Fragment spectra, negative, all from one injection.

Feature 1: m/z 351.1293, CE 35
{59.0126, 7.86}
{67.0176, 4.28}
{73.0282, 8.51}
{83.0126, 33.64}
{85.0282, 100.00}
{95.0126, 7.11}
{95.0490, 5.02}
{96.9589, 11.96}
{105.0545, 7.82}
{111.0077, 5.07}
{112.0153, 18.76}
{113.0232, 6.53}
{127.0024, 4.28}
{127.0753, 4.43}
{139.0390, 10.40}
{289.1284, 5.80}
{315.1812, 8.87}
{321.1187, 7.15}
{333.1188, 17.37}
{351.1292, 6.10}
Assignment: Tentative composition C14H23O10-. Confidence 0.51. Elutes at 2.4 min.
Assigned peaks: 59.0126 C2H3O2- | 67.0176 C4H3O- | 73.0282 C3H5O2- | 83.0126 C4H3O2- | 85.0282 C4H5O2- | 95.0126 C5H3O2- | 95.0490 C6H7O- | 105.0545 C4H9O3- | 111.0077 C5H3O3- | 112.0153 C5H4O3-• | 113.0232 C5H5O3- | 127.0024 C5H3O4- | 127.0753 C7H11O2- | 139.0390 C7H7O3- | 351.1292 C14H23O10- (precursor)

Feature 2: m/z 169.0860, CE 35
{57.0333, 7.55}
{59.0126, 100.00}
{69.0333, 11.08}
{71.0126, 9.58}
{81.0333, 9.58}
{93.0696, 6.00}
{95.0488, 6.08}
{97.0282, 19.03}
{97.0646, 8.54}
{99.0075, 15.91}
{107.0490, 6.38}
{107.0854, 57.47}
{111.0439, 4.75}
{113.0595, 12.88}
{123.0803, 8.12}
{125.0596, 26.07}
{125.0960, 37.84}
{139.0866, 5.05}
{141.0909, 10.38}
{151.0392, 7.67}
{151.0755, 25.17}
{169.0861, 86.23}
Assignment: Ion formula C9H13O3-; adduct and structure open. May be an in-source fragment. Confidence 0.98. Elutes at 2.4 min.
Assigned peaks: 57.0333 C3H5O- | 59.0126 C2H3O2- | 69.0333 C4H5O- | 71.0126 C3H3O2- (loss of C6H10O) | 81.0333 C5H5O- (loss of C4H8O2) | 93.0696 C7H9- (loss of C2H4O3) | 95.0488 C6H7O- (loss of C3H6O2) | 97.0282 C5H5O2- (loss of C4H8O) | 97.0646 C6H9O- (loss of C3H4O2) | 99.0075 C4H3O3- (loss of C5H10) | 107.0490 C7H7O- (loss of C2H6O2) | 107.0854 C8H11- (loss of CH2O3) | 111.0439 C6H7O2- (loss of C3H6O) | 113.0595 C6H9O2- (loss of C3H4O) | 123.0803 C8H11O- (loss of CH2O2) | 125.0596 C7H9O2- (loss of C2H4O) | 125.0960 C8H13O- (loss of CO2) | 141.0909 C8H13O2- (loss of CO) | 151.0755 C9H11O2- (loss of H2O) | 169.0861 C9H13O3- (precursor)

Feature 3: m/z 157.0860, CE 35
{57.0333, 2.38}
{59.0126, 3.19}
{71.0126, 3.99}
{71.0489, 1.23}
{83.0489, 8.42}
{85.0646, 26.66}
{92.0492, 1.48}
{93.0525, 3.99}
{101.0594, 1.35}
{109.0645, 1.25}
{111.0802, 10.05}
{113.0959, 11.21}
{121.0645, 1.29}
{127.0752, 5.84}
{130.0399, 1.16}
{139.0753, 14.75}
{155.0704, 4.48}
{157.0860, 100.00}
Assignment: Ion formula C8H13O3-; adduct and structure open. Confidence 0.92. Elutes at 2.4 min.
Assigned peaks: 57.0333 C3H5O- | 59.0126 C2H3O2- (loss of C6H10O) | 71.0126 C3H3O2- (loss of C5H10O) | 71.0489 C4H7O- (loss of C4H6O2) | 83.0489 C5H7O- (loss of C3H6O2) | 85.0646 C5H9O- (loss of C3H4O2) | 101.0594 C5H9O2- (loss of C3H4O) | 109.0645 C7H9O- (loss of CH4O2) | 111.0802 C7H11O- (loss of CH2O2) | 113.0959 C7H13O- (loss of CO2) | 121.0645 C8H9O- (loss of 2 H2O) | 127.0752 C7H11O2- (loss of CH2O) | 139.0753 C8H11O2- (loss of H2O) | 157.0860 C8H13O3- (precursor)

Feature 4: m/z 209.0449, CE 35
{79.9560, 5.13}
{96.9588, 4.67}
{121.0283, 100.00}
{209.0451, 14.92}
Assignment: Likely formula C10H10O5 ([M-H]-, ion C10H9O5-). Class: Benzene and substituted derivatives. Confidence 0.96. Elutes at 2.4 min.
Candidates for C10H10O5 [M-H]-, with the chance of each: 4-[(2-hydroxyethoxy)carbonyl]benzoic acid, O=C(O)c1ccc(C(=O)OCCO)cc1: 51% | not listed: 49%
Assigned peaks: 121.0283 C7H5O2- (loss of C3H4O3) | 209.0451 C10H9O5- (precursor)

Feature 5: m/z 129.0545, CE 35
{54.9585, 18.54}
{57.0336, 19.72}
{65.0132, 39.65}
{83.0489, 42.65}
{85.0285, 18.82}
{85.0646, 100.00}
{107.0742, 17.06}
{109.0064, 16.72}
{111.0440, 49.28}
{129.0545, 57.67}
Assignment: Ion formula C6H9O3-; adduct and structure open. Confidence 0.91. Elutes at 2.8 min.
Assigned peaks: 57.0336 C3H5O- (loss of C3H4O2) | 83.0489 C5H7O- (loss of CH2O2) | 85.0285 C4H5O2- (loss of C2H4O) | 85.0646 C5H9O- (loss of CO2) | 111.0440 C6H7O2- (loss of H2O) | 129.0545 C6H9O3- (precursor)

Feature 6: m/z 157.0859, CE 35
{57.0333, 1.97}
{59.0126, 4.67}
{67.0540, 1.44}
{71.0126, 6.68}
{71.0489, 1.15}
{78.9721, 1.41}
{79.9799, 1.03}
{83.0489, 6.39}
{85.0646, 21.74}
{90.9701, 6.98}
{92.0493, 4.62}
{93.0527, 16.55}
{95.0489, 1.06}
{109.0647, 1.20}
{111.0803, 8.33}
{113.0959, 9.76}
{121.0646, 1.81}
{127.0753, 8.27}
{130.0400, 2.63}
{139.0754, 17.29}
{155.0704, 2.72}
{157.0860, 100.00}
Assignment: Ion formula C8H13O3-; adduct and structure open. Confidence 0.92. Elutes at 3.0 min.
Assigned peaks: 57.0333 C3H5O- | 59.0126 C2H3O2- (loss of C6H10O) | 67.0540 C5H7- (loss of C3H6O3) | 71.0126 C3H3O2- (loss of C5H10O) | 71.0489 C4H7O- (loss of C4H6O2) | 83.0489 C5H7O- (loss of C3H6O2) | 85.0646 C5H9O- (loss of C3H4O2) | 95.0489 C6H7O- (loss of C2H6O2) | 109.0647 C7H9O- (loss of CH4O2) | 111.0803 C7H11O- (loss of CH2O2) | 113.0959 C7H13O- (loss of CO2) | 121.0646 C8H9O- (loss of 2 H2O) | 127.0753 C7H11O2- (loss of CH2O) | 139.0754 C8H11O2- (loss of H2O) | 157.0860 C8H13O3- (precursor)

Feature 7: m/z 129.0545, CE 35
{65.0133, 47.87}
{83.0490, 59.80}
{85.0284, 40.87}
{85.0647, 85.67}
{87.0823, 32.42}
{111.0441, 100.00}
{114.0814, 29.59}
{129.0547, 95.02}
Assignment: Ion formula C6H9O3-; adduct and structure open. Confidence 0.91. Elutes at 3.2 min.
Assigned peaks: 83.0490 C5H7O- (loss of CH2O2) | 85.0284 C4H5O2- (loss of C2H4O) | 85.0647 C5H9O- (loss of CO2) | 111.0441 C6H7O2- (loss of H2O) | 129.0547 C6H9O3- (precursor)

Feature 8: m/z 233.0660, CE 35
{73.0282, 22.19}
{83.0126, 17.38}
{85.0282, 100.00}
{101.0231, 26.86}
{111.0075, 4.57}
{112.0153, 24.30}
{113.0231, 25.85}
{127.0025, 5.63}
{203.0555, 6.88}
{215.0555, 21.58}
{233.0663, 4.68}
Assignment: Tentative composition C9H13O7-. Confidence 0.51. Elutes at 3.5 min.
Assigned peaks: 73.0282 C3H5O2- | 83.0126 C4H3O2- | 85.0282 C4H5O2- | 101.0231 C4H5O3- | 111.0075 C5H3O3- | 112.0153 C5H4O3-• | 113.0231 C5H5O3- | 127.0025 C5H3O4- | 233.0663 C9H13O7- (precursor)

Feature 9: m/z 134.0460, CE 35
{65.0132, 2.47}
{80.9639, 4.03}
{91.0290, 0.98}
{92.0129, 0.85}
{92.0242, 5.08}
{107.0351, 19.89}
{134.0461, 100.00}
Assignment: Ion formula C5H4N5-; adduct and structure open. Confidence 1.00. Elutes at 3.7 min.
Assigned peaks: 65.0132 C3HN2- (loss of C2H3N3) | 92.0242 C4H2N3- (loss of CH2N2) | 107.0351 C4H3N4- (loss of HCN) | 134.0461 C5H4N5- (precursor)

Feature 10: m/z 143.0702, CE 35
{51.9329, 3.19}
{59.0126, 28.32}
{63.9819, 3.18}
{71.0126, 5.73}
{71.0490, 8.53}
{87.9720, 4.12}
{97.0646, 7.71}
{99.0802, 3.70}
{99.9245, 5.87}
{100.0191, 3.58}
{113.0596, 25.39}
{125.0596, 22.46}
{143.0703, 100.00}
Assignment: Ion formula C7H11O3-; adduct and structure open. Confidence 0.91. Elutes at 4.1 min.
Assigned peaks: 59.0126 C2H3O2- (loss of C5H8O) | 71.0126 C3H3O2- (loss of C4H8O) | 71.0490 C4H7O- (loss of C3H4O2) | 97.0646 C6H9O- (loss of CH2O2) | 99.0802 C6H11O- (loss of CO2) | 113.0596 C6H9O2- (loss of CH2O) | 125.0596 C7H9O2- (loss of H2O) | 143.0703 C7H11O3- (precursor)

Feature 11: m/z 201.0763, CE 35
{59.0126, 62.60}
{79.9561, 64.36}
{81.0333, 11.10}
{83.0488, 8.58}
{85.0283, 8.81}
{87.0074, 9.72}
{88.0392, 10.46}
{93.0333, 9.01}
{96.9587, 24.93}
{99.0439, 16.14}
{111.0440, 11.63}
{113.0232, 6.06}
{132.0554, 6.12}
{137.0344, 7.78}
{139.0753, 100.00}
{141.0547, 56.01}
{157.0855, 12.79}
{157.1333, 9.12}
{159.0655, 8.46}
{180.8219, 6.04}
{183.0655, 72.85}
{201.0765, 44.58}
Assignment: Ion formula C9H13O5-; adduct and structure open. Confidence 1.00. Elutes at 4.3 min.
Assigned peaks: 59.0126 C2H3O2- | 81.0333 C5H5O- | 83.0488 C5H7O- | 85.0283 C4H5O2- | 87.0074 C3H3O3- | 93.0333 C6H5O- | 99.0439 C5H7O2- | 111.0440 C6H7O2- (loss of C3H6O3) | 113.0232 C5H5O3- (loss of C4H8O2) | 139.0753 C8H11O2- (loss of CH2O3) | 141.0547 C7H9O3- (loss of C2H4O2) | 157.0855 C8H13O3- (loss of CO2) | 159.0655 C7H11O4- (loss of C2H2O) | 201.0765 C9H13O5- (precursor)

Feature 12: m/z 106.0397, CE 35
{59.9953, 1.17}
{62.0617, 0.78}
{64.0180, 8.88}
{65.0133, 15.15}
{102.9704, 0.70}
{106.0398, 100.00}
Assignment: No confident match or formula. Elutes at 4.4 min.

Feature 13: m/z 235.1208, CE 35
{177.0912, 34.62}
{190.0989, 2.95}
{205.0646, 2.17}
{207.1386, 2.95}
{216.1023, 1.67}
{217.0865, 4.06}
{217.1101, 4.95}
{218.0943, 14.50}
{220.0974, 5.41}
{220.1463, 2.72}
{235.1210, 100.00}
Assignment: No confident match or formula. Elutes at 5.4 min.

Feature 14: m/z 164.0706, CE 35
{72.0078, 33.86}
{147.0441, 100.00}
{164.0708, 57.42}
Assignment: Phenylalanine, NC(Cc1ccccc1)C(=O)O; C9H11NO2, [M-H]-. No standard was run. Class: Carboxylic acids and derivatives. Confidence 0.97. Elutes at 6.3 min.
Candidates for C9H11NO2 [M-H]-, with the chance of each: Phenylalanine, NC(Cc1ccccc1)C(=O)O: 97% | not listed: 3%
Assigned peaks: 72.0078 C2H2NO2- (loss of C7H8) | 147.0441 C9H7O2- (loss of NH3) | 164.0708 C9H10NO2- (precursor)

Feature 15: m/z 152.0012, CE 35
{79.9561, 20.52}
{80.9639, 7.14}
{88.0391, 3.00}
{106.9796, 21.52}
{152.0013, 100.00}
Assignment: Likely formula C3H7NO4S ([M-H]-, ion C3H6NO4S-). Class: Organic sulfonic acids and derivatives. Confidence 1.00. Elutes at 6.8 min.
Candidates for C3H7NO4S [M-H]-, with the chance of each: 2-formamidoethanesulfonic acid, O=CNCCS(=O)(=O)O (in silico): 19% | not listed: 81%
Assigned peaks: 80.9639 HO3S- (loss of C3H5NO) | 88.0391 C3H6NO2- (loss of O2S) | 106.9796 C2H3O3S- (loss of CH3NO) | 152.0013 C3H6NO4S- (precursor)

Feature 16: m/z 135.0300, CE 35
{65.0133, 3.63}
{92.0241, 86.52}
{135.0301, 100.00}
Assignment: Ion formula C5H3N4O-; adduct and structure open. Class: Imidazopyrimidines. Confidence 1.00. Elutes at 7.0 min.
Assigned peaks: 65.0133 C3HN2- (loss of C2H2N2O) | 92.0241 C4H2N3- (loss of HNCO) | 135.0301 C5H3N4O- (precursor)

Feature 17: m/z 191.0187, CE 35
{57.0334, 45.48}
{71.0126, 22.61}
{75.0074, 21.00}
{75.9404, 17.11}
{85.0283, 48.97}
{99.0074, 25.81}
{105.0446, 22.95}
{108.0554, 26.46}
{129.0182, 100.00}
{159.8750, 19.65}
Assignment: Ion formula C6H7O7-; adduct and structure open. Confidence 0.98. Elutes at 7.9 min.
Candidates for C6H8O7 [M-H]-, with the chance of each: Citric acid, O=C(O)CC(O)(CC(=O)O)C(=O)O: 42% | Isocitric acid, O=C(O)CC(C(=O)O)C(O)C(=O)O: 6% | Glucaro-1,4-lactone, O=C1OC(C(O)C(=O)O)C(O)C1O: 6% | not listed: 46%
Assigned peaks: 57.0334 C3H5O- | 71.0126 C3H3O2- | 75.0074 C2H3O3- | 85.0283 C4H5O2- | 99.0074 C4H3O3- (loss of C2H4O4) | 129.0182 C5H5O4- (loss of CH2O3)

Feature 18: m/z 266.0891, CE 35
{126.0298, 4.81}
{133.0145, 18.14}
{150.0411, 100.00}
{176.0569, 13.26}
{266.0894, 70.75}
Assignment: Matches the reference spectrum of 2'-Deoxyguanosine. Formula C10H13N5O4, ion [M-H]-, structure C1(O)CC(n2cnc3c(=O)[nH]c(N)nc32)OC1CO. Belongs to Nucleosides, nucleotides, and analogues > Purine nucleosides. Elutes at 8.0 min.
Assigned peaks: 150.0411 C5H4N5O- (*n1cnc2c(=O)[nH]c(N)nc21) | 266.0894 C10H12N5O4- (precursor)

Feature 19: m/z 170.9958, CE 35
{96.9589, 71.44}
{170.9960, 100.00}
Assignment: Ion formula C3H7O6S-; adduct and structure open. Class: Organic sulfuric acids and derivatives. Confidence 1.00. Elutes at 8.1 min.
Assigned peaks: 96.9589 HO4S- (loss of C3H6O2) | 170.9960 C3H7O6S- (precursor)

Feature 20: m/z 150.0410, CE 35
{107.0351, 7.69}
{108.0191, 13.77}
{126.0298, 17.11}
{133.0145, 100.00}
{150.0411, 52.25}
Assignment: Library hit: guanine; C5H5N5O; [M-H]-; c1(=N)nc(O)c2nc[nH]c2[nH]1. A positional isomer or stereoisomer could give the same spectrum. (Imidazopyrimidines). Elutes at 8.9 min.
Assigned peaks: 107.0351 C4H3N4- (loss of HNCO) | 108.0191 C4H2N3O- (loss of CH2N2) | 150.0411 C5H4N5O- (precursor)

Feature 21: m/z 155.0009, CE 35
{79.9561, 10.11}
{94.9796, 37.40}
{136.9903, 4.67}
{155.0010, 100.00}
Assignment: Ion formula C3H7O5S-; adduct and structure open. Class: Organic sulfonic acids and derivatives. Confidence 1.00. Elutes at 9.0 min.
Assigned peaks: 94.9796 CH3O3S- (loss of C2H4O2) | 136.9903 C3H5O4S- (loss of H2O) | 155.0010 C3H7O5S- (precursor)

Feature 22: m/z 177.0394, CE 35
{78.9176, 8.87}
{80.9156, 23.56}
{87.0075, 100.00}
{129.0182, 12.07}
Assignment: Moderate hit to 2-keto-3-deoxy-d-gluconic acid, O=C(O)C(=O)CC(O)C(O)CO; C6H10O6 as [M-H]-. The formula is firmer than the structure. Belongs to Keto acids and derivatives. Elutes at 9.8 min.
Assigned peaks: 87.0075 C3H3O3- (loss of C3H6O3) | 129.0182 C5H5O4- (loss of CH4O2)

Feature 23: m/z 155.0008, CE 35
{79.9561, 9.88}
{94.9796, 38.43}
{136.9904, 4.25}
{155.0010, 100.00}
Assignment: Ion formula C3H7O5S-; adduct and structure open. Class: Organic sulfonic acids and derivatives. Confidence 1.00. Elutes at 9.9 min.
Assigned peaks: 94.9796 CH3O3S- (loss of C2H4O2) | 136.9904 C3H5O4S- (loss of H2O) | 155.0010 C3H7O5S- (precursor)

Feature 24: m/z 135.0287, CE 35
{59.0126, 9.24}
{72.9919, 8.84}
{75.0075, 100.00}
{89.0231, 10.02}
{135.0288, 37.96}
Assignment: Ion formula C4H7O5-; adduct and structure open. Class: Organooxygen compounds. Confidence 0.99. Elutes at 10.4 min.
Assigned peaks: 59.0126 C2H3O2- (loss of C2H4O3) | 72.9919 C2HO3- (loss of C2H6O2) | 75.0075 C2H3O3- (loss of C2H4O2) | 89.0231 C3H5O3- (loss of CH2O2) | 135.0288 C4H7O5- (precursor)

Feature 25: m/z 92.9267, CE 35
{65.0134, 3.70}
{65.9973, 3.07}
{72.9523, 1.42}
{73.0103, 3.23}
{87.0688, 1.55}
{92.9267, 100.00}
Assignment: Not annotated. Elutes at 10.9 min.

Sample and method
MS platform: Q Exactive
Sample metadata: method: HILIC negative mode DDA; material: marine particulate matter on filter; dose: 90 nM; latitude and longitude as deposited: 48.15 N, 123.01 W; time: 96 hours; setting: Puget Sound seawater, 8 m depth, summer; treatment: 13C7,15N-labelled homarine
Study: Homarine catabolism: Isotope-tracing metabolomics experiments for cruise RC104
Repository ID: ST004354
